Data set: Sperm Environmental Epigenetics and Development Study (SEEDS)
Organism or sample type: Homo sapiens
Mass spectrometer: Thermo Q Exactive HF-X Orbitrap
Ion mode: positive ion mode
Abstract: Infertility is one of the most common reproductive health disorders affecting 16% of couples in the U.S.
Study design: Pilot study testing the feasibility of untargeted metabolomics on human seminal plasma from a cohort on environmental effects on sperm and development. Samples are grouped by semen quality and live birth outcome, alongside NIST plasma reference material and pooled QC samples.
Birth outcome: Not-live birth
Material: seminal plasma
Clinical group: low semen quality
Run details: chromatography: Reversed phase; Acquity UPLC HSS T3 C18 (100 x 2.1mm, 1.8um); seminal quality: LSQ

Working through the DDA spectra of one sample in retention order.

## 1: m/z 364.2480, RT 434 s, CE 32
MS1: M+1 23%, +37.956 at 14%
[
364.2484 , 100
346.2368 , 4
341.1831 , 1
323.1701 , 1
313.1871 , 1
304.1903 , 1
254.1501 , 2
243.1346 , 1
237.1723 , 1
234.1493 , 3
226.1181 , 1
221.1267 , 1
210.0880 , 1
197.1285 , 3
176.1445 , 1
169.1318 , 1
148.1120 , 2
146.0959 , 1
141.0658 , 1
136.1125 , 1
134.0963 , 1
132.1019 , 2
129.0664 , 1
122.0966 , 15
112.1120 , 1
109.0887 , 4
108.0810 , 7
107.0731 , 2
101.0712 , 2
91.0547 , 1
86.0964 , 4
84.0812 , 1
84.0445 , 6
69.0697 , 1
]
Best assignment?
Ion formula probably C21H34NO4+. Confidence 0.51.
Fragment ions: m/z 69.0697 C5H9+ | m/z 84.0445 C4H6NO+ | m/z 86.0964 C5H12N+ | m/z 91.0547 C7H7+ | m/z 107.0731 C7H9N+• | m/z 108.0810 C7H10N+ | m/z 112.1120 C7H14N+ | m/z 122.0966 C8H12N+ | m/z 132.1019 C6H14NO2+ | m/z 134.0963 C9H12N+ | m/z 146.0959 C10H12N+ | m/z 148.1120 C10H14N+ | m/z 234.1493 C14H20NO2+ | m/z 304.1903 C18H26NO3+ | m/z 346.2368 C21H32NO3+ | m/z 364.2484 C21H34NO4+ (precursor)

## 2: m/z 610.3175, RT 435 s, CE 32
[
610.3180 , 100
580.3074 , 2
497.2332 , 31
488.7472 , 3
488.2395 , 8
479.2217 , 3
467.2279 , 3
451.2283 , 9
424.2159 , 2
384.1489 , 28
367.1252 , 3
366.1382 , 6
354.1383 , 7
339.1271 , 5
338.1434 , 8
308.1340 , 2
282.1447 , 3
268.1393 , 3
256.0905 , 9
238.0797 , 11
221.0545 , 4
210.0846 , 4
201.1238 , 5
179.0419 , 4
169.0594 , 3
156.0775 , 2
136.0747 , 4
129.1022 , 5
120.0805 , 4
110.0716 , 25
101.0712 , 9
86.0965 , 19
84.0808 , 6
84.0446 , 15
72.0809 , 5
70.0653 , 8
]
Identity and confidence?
Ion C25H45N7NaO9+, likely [M+Na]+ of C25H45N7O9; structure open. Class: Carboxylic acids and derivatives. This ion alone may not settle the call. Confidence 0.92.
Fragment ions: m/z 70.0653 C4H8N+ | m/z 72.0809 C4H10N+ | m/z 84.0446 C4H6NO+ | m/z 84.0808 C5H10N+ | m/z 86.0965 C5H12N+ | m/z 101.0712 C4H9N2O+ | m/z 110.0716 C5H8N3+ | m/z 120.0805 C8H10N+ | m/z 129.1022 C6H13N2O+ | m/z 136.0747 C6H8N4+• | m/z 156.0775 C6H10N3O2+ | m/z 201.1238 C9H17N2O3+ | m/z 210.0846 C7H13N3NaO3+ | m/z 238.0797 C8H13N3NaO4+ | m/z 256.0905 C8H15N3NaO5+ | m/z 268.1393 C10H22NO7+ | m/z 367.1252 C15H19N4O7+ | m/z 451.2283 C18H32N6NaO6+ | m/z 479.2217 C19H32N6NaO7+ | m/z 488.2395 C23H32N6O6+• | m/z 497.2332 C19H34N6NaO8+ | m/z 580.3074 C24H43N7NaO8+ | m/z 610.3180 C25H45N7NaO9+ (precursor)

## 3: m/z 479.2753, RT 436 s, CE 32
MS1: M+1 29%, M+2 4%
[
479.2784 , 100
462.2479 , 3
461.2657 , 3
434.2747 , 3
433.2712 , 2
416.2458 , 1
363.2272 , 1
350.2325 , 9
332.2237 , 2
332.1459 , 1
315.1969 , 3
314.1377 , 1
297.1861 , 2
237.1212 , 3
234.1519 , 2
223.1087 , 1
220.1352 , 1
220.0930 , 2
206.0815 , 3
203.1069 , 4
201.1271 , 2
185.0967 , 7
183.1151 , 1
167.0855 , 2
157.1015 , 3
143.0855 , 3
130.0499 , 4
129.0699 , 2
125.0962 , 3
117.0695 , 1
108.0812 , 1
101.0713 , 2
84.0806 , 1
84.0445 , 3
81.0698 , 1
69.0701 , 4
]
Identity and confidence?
Ion formula probably C25H39N2O7+. Confidence 0.81.
Fragment ions: m/z 69.0701 C5H9+ | m/z 81.0698 C6H9+ | m/z 84.0445 C4H6NO+ | m/z 84.0806 C5H10N+ | m/z 101.0713 C4H9N2O+ | m/z 108.0812 C7H10N+ | m/z 117.0695 C9H9+ | m/z 125.0962 C8H13O+ | m/z 129.0699 C10H9+ | m/z 130.0499 C5H8NO3+ | m/z 143.0855 C11H11+ | m/z 157.1015 C12H13+ | m/z 167.0855 C13H11+ | m/z 185.0967 C13H13O+ | m/z 201.1271 C14H17O+ | m/z 203.1069 C13H15O2+ | m/z 206.0815 C11H12NO3+ | m/z 223.1087 C11H15N2O3+ | m/z 297.1861 C20H25O2+ | m/z 315.1969 C20H27O3+ | m/z 350.2325 C20H32NO4+ | m/z 363.2272 C20H31N2O4+ | m/z 433.2712 C24H37N2O5+ | m/z 461.2657 C25H37N2O6+ | m/z 462.2479 C25H36NO7+ | m/z 479.2784 C25H39N2O7+ (precursor)

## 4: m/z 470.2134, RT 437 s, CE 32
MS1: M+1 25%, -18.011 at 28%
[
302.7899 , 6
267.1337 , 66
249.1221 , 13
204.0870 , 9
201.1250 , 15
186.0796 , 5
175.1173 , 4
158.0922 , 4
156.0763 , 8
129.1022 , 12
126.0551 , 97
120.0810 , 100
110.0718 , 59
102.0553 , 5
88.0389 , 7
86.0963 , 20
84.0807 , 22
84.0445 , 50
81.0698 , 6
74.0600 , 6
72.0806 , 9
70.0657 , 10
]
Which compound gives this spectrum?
Ion C21H32N3O9+, likely [M+H]+ of C21H31N3O9; structure open. Confidence 0.99.
Structure candidates for C21H31N3O9 [M+H]+, most likely first: CC(=O)NC1C(OC(C)C(NC(=O)C(N)Cc2ccccc2)C(=O)O)OC(CO)C(O)C1O (in silico): 11% | CC(=O)NC1C(OC(C)C(N)C(=O)NC(Cc2ccccc2)C(=O)O)OC(CO)C(O)C1O (in silico): 3% | not listed: 86%
Fragment ions: m/z 70.0657 C4H8N+ | m/z 72.0806 C4H10N+ | m/z 74.0600 C3H8NO+ | m/z 81.0698 C6H9+ | m/z 84.0445 C4H6NO+ | m/z 84.0807 C5H10N+ | m/z 86.0963 C5H12N+ | m/z 88.0389 C3H6NO2+ | m/z 102.0553 C4H8NO2+ | m/z 110.0718 C5H8N3+ | m/z 120.0810 C8H10N+ | m/z 126.0551 C6H8NO2+ | m/z 129.1022 C6H13N2O+ | m/z 156.0763 C6H10N3O2+ | m/z 204.0870 C8H14NO5+ | m/z 267.1337 C13H19N2O4+

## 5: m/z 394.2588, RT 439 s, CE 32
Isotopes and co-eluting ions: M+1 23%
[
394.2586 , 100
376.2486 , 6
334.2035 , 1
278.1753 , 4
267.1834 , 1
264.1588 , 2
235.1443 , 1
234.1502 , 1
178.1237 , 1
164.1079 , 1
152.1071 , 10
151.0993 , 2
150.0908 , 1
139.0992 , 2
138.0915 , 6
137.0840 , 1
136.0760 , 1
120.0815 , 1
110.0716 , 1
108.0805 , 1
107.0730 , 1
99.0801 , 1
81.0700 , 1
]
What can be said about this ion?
Ion formula C22H36NO5+; adduct and structure open. Confidence 0.99.
Fragment ions: m/z 81.0700 C6H9+ | m/z 99.0801 C6H11O+ | m/z 108.0805 C7H10N+ | m/z 120.0815 C8H10N+ | m/z 136.0760 C8H10NO+ | m/z 138.0915 C8H12NO+ | m/z 150.0908 C9H12NO+ | m/z 151.0993 C9H13NO+• | m/z 152.1071 C9H14NO+ | m/z 164.1079 C10H14NO+ | m/z 178.1237 C11H16NO+ | m/z 264.1588 C15H22NO3+ | m/z 278.1753 C16H24NO3+ | m/z 376.2486 C22H34NO4+ | m/z 394.2586 C22H36NO5+ (precursor)

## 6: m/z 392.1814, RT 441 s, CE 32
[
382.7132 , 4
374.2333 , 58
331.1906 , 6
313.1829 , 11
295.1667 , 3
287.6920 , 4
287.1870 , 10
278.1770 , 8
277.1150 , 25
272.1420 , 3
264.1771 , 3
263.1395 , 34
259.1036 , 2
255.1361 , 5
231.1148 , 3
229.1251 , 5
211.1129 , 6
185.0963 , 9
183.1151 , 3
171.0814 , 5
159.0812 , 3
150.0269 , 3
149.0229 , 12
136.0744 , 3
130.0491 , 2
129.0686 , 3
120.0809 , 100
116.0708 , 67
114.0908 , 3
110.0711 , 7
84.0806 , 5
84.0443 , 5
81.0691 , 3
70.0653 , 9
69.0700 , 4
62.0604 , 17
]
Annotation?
Ion C19H26N3O6+, likely [M+H]+ of C19H25N3O6; structure open. Confidence 0.93.
Structure candidates for C19H25N3O6 [M+H]+, most likely first: NC(CCC(=O)NC(Cc1ccccc1)C(=O)N1CCCC1C(=O)O)C(=O)O (in silico): 20% | not listed: 80%
Fragment ions: m/z 62.0604 C2H8NO+ | m/z 69.0700 C5H9+ | m/z 70.0653 C4H8N+ | m/z 84.0443 C4H6NO+ | m/z 84.0806 C5H10N+ | m/z 110.0711 C5H8N3+ | m/z 116.0708 C5H10NO2+ | m/z 120.0809 C8H10N+ | m/z 149.0229 C8H5O3+ | m/z 171.0814 C12H11O+ | m/z 185.0963 C13H13O+ | m/z 211.1129 C15H15O+ | m/z 263.1395 C14H19N2O3+

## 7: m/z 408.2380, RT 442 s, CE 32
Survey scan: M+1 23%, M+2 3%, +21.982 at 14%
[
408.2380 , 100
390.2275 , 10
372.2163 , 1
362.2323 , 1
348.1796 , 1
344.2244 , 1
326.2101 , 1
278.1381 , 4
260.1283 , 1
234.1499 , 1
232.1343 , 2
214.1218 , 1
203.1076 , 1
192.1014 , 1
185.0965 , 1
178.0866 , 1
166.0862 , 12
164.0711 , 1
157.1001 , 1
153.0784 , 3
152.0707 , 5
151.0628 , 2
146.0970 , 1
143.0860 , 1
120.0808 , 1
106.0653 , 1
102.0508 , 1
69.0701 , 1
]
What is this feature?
Ion C22H34NO6+, likely [M+H]+ of C22H33NO6; structure open. Confidence 0.87.
Fragment ions: m/z 69.0701 C5H9+ | m/z 106.0653 C7H8N+ | m/z 120.0808 C8H10N+ | m/z 143.0860 C11H11+ | m/z 146.0970 C10H12N+ | m/z 151.0628 C8H9NO2+• | m/z 152.0707 C8H10NO2+ | m/z 153.0784 C8H11NO2+• | m/z 164.0711 C9H10NO2+ | m/z 166.0862 C9H12NO2+ | m/z 178.0866 C10H12NO2+ | m/z 185.0965 C13H13O+ | m/z 192.1014 C11H14NO2+ | m/z 203.1076 C13H15O2+ | m/z 232.1343 C14H18NO2+ | m/z 234.1499 C14H20NO2+ | m/z 260.1283 C15H18NO3+ | m/z 278.1381 C15H20NO4+ | m/z 348.1796 C19H26NO5+ | m/z 362.2323 C21H32NO4+ | m/z 372.2163 C22H30NO4+ | m/z 390.2275 C22H32NO5+ | m/z 408.2380 C22H34NO6+ (precursor)

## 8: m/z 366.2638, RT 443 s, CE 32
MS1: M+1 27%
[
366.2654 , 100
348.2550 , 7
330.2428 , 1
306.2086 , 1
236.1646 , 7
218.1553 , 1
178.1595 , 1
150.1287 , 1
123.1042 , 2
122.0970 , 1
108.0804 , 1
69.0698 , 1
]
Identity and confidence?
Ion formula C21H36NO4+; adduct and structure open. Confidence 0.99.
Fragment ions: m/z 69.0698 C5H9+ | m/z 108.0804 C7H10N+ | m/z 122.0970 C8H12N+ | m/z 150.1287 C10H16N+ | m/z 178.1595 C12H20N+ | m/z 236.1646 C14H22NO2+ | m/z 330.2428 C21H32NO2+ | m/z 348.2550 C21H34NO3+ | m/z 366.2654 C21H36NO4+ (precursor)

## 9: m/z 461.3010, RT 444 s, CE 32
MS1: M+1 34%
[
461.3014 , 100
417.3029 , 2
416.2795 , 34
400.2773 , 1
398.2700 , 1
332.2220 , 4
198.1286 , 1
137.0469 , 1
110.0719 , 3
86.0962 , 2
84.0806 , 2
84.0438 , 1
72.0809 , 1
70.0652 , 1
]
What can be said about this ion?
Ion formula probably C26H41N2O5+. This ion alone may not settle the call. Confidence 0.81.
Fragment ions: m/z 84.0806 C5H10N+ | m/z 86.0962 C5H12N+ | m/z 332.2220 C20H30NO3+ | m/z 416.2795 C25H38NO4+ | m/z 461.3014 C26H41N2O5+ (precursor)

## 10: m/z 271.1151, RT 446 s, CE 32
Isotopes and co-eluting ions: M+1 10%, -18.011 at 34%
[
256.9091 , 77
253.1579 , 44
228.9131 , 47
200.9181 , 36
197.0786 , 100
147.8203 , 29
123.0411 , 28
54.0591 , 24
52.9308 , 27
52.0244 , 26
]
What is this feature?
Unassigned.

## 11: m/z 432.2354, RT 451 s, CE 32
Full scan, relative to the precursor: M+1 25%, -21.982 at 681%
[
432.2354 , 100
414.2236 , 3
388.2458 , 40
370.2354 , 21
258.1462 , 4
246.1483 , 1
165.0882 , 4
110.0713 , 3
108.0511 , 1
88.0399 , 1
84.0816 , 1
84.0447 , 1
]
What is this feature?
Ion C22H35NNaO6+, likely [M+Na]+ of C22H35NO6; structure open. Confidence 0.97.
Fragment ions: m/z 165.0882 C8H14NaO2+ | m/z 258.1462 C14H21NNaO2+ | m/z 370.2354 C21H33NNaO3+ | m/z 388.2458 C21H35NNaO4+ | m/z 432.2354 C22H35NNaO6+ (precursor)

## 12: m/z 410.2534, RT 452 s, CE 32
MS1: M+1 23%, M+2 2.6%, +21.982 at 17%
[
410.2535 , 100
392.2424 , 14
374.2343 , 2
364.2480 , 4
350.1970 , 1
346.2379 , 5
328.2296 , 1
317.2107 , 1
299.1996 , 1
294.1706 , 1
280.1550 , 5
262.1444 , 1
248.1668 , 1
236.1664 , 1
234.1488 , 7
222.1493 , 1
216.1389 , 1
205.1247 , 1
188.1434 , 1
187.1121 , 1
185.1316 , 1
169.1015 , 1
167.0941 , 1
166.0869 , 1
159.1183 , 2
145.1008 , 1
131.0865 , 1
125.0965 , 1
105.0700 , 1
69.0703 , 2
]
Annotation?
Ion C22H36NO6+, likely [M+H]+ of C22H35NO6; structure open. Confidence 0.86.
Fragment ions: m/z 69.0703 C5H9+ | m/z 105.0700 C8H9+ | m/z 125.0965 C8H13O+ | m/z 131.0865 C10H11+ | m/z 145.1008 C11H13+ | m/z 166.0869 C9H12NO2+ | m/z 187.1121 C13H15O+ | m/z 188.1434 C13H18N+ | m/z 216.1389 C14H18NO+ | m/z 222.1493 C13H20NO2+ | m/z 234.1488 C14H20NO2+ | m/z 262.1444 C15H20NO3+ | m/z 280.1550 C15H22NO4+ | m/z 317.2107 C20H29O3+ | m/z 346.2379 C21H32NO3+ | m/z 350.1970 C19H28NO5+ | m/z 364.2480 C21H34NO4+ | m/z 374.2343 C22H32NO4+ | m/z 392.2424 C22H34NO5+ | m/z 410.2535 C22H36NO6+ (precursor)

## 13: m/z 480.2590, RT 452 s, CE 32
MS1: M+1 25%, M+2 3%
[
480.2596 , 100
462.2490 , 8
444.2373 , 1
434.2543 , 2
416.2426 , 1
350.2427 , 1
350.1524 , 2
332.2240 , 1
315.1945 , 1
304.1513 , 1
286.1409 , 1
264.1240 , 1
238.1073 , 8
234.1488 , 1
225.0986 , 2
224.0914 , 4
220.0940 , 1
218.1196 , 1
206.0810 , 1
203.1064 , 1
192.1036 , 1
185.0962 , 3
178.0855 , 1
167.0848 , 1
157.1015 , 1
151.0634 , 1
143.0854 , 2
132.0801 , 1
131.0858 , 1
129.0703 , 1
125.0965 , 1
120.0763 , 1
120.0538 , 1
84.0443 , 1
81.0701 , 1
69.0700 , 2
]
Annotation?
Ion formula C25H38NO8+; adduct and structure open. Confidence 0.95.
Fragment ions: m/z 69.0700 C5H9+ | m/z 81.0701 C6H9+ | m/z 84.0443 C4H6NO+ | m/z 125.0965 C8H13O+ | m/z 129.0703 C10H9+ | m/z 131.0858 C10H11+ | m/z 132.0801 C9H10N+ | m/z 143.0854 C11H11+ | m/z 157.1015 C12H13+ | m/z 167.0848 C13H11+ | m/z 178.0855 C10H12NO2+ | m/z 185.0962 C13H13O+ | m/z 203.1064 C13H15O2+ | m/z 206.0810 C11H12NO3+ | m/z 224.0914 C11H14NO4+ | m/z 234.1488 C14H20NO2+ | m/z 238.1073 C12H16NO4+ | m/z 264.1240 C14H18NO4+ | m/z 350.1524 C22H22O4+• | m/z 416.2426 C24H34NO5+ | m/z 434.2543 C24H36NO6+ | m/z 444.2373 C25H34NO6+ | m/z 462.2490 C25H36NO7+ | m/z 480.2596 C25H38NO8+ (precursor)

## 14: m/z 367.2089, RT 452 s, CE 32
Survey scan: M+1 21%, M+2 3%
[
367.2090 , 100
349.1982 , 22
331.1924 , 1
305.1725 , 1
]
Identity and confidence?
Ion C18H32NaO6+, likely [M+Na]+ of C18H32O6; structure open. Confidence 0.96.
Fragment ions: m/z 349.1982 C18H30NaO5+ | m/z 367.2090 C18H32NaO6+ (precursor)

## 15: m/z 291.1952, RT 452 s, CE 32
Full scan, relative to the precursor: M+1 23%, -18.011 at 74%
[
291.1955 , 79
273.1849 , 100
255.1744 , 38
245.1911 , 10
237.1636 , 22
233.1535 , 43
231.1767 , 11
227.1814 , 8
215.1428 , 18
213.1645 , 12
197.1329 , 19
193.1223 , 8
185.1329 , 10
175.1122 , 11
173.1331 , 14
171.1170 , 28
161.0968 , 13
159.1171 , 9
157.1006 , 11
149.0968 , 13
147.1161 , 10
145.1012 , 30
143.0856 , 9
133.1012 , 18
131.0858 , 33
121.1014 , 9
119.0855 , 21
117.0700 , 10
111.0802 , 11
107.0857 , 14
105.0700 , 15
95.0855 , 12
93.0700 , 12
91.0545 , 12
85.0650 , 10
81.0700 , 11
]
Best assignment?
Ion formula C18H27O3+; adduct and structure open. Confidence 0.99.
Fragment ions: m/z 81.0700 C6H9+ | m/z 85.0650 C5H9O+ | m/z 91.0545 C7H7+ | m/z 93.0700 C7H9+ | m/z 95.0855 C7H11+ | m/z 105.0700 C8H9+ | m/z 107.0857 C8H11+ | m/z 111.0802 C7H11O+ | m/z 117.0700 C9H9+ | m/z 119.0855 C9H11+ | m/z 121.1014 C9H13+ | m/z 131.0858 C10H11+ | m/z 133.1012 C10H13+ | m/z 143.0856 C11H11+ | m/z 145.1012 C11H13+ | m/z 147.1161 C11H15+ | m/z 149.0968 C10H13O+ | m/z 157.1006 C12H13+ | m/z 159.1171 C12H15+ | m/z 161.0968 C11H13O+ | m/z 171.1170 C13H15+ | m/z 173.1331 C13H17+ | m/z 175.1122 C12H15O+ | m/z 185.1329 C14H17+ | m/z 193.1223 C12H17O2+ | m/z 197.1329 C15H17+ | m/z 213.1645 C16H21+ | m/z 215.1428 C15H19O+ | m/z 233.1535 C15H21O2+ | m/z 237.1636 C18H21+ | m/z 245.1911 C17H25O+ | m/z 255.1744 C18H23O+ | m/z 273.1849 C18H25O2+ | m/z 291.1955 C18H27O3+ (precursor)

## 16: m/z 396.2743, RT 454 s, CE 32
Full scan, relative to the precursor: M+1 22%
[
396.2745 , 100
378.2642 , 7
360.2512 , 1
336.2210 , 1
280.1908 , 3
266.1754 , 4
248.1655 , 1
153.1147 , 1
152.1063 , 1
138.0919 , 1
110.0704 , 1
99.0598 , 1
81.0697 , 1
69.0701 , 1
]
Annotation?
Ion formula C22H38NO5+; adduct and structure open. Confidence 0.99.
Fragment ions: m/z 69.0701 C5H9+ | m/z 81.0697 C6H9+ | m/z 138.0919 C8H12NO+ | m/z 152.1063 C9H14NO+ | m/z 248.1655 C15H22NO2+ | m/z 266.1754 C15H24NO3+ | m/z 280.1908 C16H26NO3+ | m/z 378.2642 C22H36NO4+ | m/z 396.2745 C22H38NO5+ (precursor)

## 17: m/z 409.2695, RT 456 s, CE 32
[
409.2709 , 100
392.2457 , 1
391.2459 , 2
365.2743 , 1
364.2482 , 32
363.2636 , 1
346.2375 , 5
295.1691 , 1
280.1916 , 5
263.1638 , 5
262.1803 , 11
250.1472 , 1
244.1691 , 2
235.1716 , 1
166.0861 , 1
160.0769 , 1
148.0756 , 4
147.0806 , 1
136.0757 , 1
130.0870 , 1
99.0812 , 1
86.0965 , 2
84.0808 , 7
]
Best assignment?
Ion formula C22H37N2O5+; adduct and structure open. Confidence 0.95.
Fragment ions: m/z 84.0808 C5H10N+ | m/z 86.0965 C5H12N+ | m/z 148.0756 C9H10NO+ | m/z 244.1691 C16H22NO+ | m/z 262.1803 C16H24NO2+ | m/z 263.1638 C16H23O3+ | m/z 280.1916 C16H26NO3+ | m/z 346.2375 C21H32NO3+ | m/z 364.2482 C21H34NO4+ | m/z 409.2709 C22H37N2O5+ (precursor)

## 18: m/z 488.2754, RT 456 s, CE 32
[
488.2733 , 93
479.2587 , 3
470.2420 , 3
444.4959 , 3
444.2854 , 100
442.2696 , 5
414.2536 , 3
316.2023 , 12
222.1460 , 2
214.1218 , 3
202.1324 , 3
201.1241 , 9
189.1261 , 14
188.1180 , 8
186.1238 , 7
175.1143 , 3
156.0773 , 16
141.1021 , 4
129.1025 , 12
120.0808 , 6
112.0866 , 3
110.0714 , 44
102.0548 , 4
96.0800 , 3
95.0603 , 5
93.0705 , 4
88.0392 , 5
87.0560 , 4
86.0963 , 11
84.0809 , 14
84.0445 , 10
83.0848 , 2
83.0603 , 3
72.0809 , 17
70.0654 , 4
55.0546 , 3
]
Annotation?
Ion formula C26H38N3O6+; adduct and structure open. May be an in-source fragment. Confidence 0.95.
Fragment ions: m/z 72.0809 C4H10N+ | m/z 84.0445 C4H6NO+ | m/z 84.0809 C5H10N+ | m/z 86.0963 C5H12N+ | m/z 88.0392 C3H6NO2+ | m/z 95.0603 C5H7N2+ | m/z 110.0714 C5H8N3+ | m/z 120.0808 C8H10N+ | m/z 129.1025 C6H13N2O+ | m/z 156.0773 C6H10N3O2+ | m/z 186.1238 C8H16N3O2+ | m/z 188.1180 C11H14N3+ | m/z 189.1261 C11H15N3+• | m/z 201.1241 C9H17N2O3+ | m/z 316.2023 C18H26N3O2+ | m/z 442.2696 C25H36N3O4+ | m/z 444.2854 C25H38N3O4+ | m/z 488.2733 C26H38N3O6+ (precursor)
